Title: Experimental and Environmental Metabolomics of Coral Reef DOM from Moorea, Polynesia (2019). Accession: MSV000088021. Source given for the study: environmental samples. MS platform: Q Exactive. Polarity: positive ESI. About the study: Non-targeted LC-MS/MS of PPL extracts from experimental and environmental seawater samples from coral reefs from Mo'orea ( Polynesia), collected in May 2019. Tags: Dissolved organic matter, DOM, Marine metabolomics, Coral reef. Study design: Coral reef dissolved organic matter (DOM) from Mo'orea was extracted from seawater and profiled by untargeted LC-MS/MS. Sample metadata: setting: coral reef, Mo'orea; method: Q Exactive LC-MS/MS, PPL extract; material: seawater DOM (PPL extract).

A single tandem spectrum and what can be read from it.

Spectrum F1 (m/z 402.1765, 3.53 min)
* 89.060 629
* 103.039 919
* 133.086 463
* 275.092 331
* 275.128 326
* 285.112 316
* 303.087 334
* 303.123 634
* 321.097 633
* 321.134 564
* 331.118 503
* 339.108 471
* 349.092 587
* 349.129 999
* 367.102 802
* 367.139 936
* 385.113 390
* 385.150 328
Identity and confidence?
C18H28NO9+; most likely C18H24O9 as [M+NH4]+. No structure assigned.
Peak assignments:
  385.150 C18H25O9+ (loss of NH3)
  367.139 C18H23O8+ (loss of H2O + NH3)
  349.129 C18H21O7+ (loss of 2 H2O + NH3)
  339.108 C16H19O8+ (loss of C2H9NO)
  331.118 C18H19O6+ (loss of H9NO3)
  321.134 C17H21O6+ (loss of CH7NO3)
  321.097 C16H17O7+ (loss of C2H11NO2)
  303.123 C17H19O5+ (loss of CH9NO4)
  303.087 C16H15O6+ (loss of C2H13NO3)
  285.112 C17H17O4+
  275.128 C16H19O4+
  275.092 C15H15O5+
  133.086 C6H13O3+
  103.039 C4H7O3+
  89.060 C4H9O2+
